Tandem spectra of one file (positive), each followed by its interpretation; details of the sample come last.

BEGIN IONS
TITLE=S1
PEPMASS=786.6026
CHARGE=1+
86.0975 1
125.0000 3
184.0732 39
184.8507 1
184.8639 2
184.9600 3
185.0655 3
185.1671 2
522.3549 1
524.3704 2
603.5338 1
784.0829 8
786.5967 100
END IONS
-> [M+H]+ of PC 36:2, C44H84NO8P (rule-based lipid annotation). Sum composition; the individual chains are not resolved. Elutes at 413 s.
Peak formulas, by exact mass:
125.0000 C2H6O4P+
184.0732 C5H15NO4P+
524.3704 C26H55NO7P+
786.5967 C44H85NO8P+ (precursor)

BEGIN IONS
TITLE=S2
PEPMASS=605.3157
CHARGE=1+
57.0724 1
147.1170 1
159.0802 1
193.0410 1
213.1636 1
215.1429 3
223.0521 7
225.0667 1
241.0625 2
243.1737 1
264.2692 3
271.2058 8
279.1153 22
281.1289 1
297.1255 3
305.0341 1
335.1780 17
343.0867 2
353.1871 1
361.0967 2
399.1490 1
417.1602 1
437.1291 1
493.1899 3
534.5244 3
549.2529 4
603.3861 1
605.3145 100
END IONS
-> Tentative: Bis (2,4-di-tert-butylphenyl) pentaerythritol diphosphite (C33H50O6P2, [M+H]+), O1CC2(COP1Oc1ccc(C(C)(C)C)cc1C(C)(C)C)COP(Oc1ccc(C(C)(C)C)cc1C(C)(C)C)OC2, or a close isomer. Elutes at 438 s.
Peak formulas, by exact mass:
159.0802 C11H11O+
213.1636 C16H21+
215.1429 C15H19O+
223.0521 C11H12O3P+
243.1737 C17H23O+
271.2058 C19H27O+
279.1153 C15H20O3P+
335.1780 C19H28O3P+
605.3145 C33H51O6P2+ (precursor)

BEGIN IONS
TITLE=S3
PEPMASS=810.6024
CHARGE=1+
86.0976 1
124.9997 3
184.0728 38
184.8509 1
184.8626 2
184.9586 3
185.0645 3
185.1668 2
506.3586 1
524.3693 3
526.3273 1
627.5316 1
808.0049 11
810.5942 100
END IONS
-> phosphatidylcholine; PC 38:4; C46H84NO8P; [M+H]+. Sum composition; the individual chains are not resolved. Elutes at 414 s.
Peak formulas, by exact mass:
124.9997 C2H6O4P+
184.0728 C5H15NO4P+
524.3693 C26H55NO7P+
810.5942 C46H85NO8P+ (precursor)

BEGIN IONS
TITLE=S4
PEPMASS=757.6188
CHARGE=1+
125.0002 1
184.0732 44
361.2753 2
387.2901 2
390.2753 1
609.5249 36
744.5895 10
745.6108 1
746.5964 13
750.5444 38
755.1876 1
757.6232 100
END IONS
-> [M+H]+ of SM 38:2;O2, C43H85N2O6P (rule-based lipid annotation). Elutes at 405 s.
Peak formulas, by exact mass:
184.0732 C5H15NO4P+
387.2901 C25H39O3+
757.6232 C43H86N2O6P+ (precursor)

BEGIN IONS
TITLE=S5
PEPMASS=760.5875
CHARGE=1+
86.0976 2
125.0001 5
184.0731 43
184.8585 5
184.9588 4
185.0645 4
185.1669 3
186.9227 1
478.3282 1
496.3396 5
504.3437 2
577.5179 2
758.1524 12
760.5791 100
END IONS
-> phosphatidylcholine; PC 34:1; C42H82NO8P; [M+H]+. Elutes at 403 s.
Peak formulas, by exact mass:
86.0976 C5H12N+
125.0001 C2H6O4P+
184.0731 C5H15NO4P+
496.3396 C24H51NO7P+
504.3437 C26H51NO6P+
577.5179 C37H69O4+
760.5791 C42H83NO8P+ (precursor)

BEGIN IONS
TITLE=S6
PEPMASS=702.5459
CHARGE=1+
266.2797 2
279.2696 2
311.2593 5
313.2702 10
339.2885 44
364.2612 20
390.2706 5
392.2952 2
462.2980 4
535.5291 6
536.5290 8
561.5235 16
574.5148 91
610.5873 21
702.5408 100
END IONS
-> Ion C39H77NO7P+, likely [M+H]+ of C39H76NO7P; structure open. Class: Glycerophospholipids. Estimated probability 0.97. Elutes at 433 s.
Peak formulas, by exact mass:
311.2593 C19H35O3+
339.2885 C21H39O3+
364.2612 C18H39NO4P+
462.2980 C23H45NO6P+
561.5235 C37H69O3+
702.5408 C39H77NO7P+ (precursor)

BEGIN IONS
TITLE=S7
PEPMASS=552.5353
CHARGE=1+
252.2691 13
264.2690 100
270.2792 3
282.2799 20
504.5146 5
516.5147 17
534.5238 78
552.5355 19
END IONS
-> ceramide; Cer 18:1;O2/17:0; C35H69NO3; [M+H]+. Elutes at 429 s.
Peak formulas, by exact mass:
252.2691 C17H34N+
264.2690 C18H34N+
282.2799 C18H36NO+
504.5146 C34H66NO+ (loss of CH4O2)
516.5147 C35H66NO+ (loss of 2 H2O)
534.5238 C35H68NO2+ (loss of H2O)
552.5355 C35H70NO3+ (precursor)

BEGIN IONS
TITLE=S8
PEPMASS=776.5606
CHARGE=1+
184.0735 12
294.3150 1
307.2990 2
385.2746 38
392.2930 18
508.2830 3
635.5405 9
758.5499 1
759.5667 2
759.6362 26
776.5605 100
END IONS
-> The ion is C45H79NO7P+. Estimated probability 1.00. Elutes at 434 s.
Peak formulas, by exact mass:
184.0735 C5H15NO4P+
307.2990 C21H39O+
385.2746 C25H37O3+
508.2830 C27H43NO6P+
635.5405 C43H71O3+
776.5605 C45H79NO7P+ (precursor)

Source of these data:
Source: Mus musculus
Preparation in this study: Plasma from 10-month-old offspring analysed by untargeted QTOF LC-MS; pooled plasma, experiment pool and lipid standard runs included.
Treatment: maternal control diet, no BPA
Material: plasma
Time: 10 months
Project: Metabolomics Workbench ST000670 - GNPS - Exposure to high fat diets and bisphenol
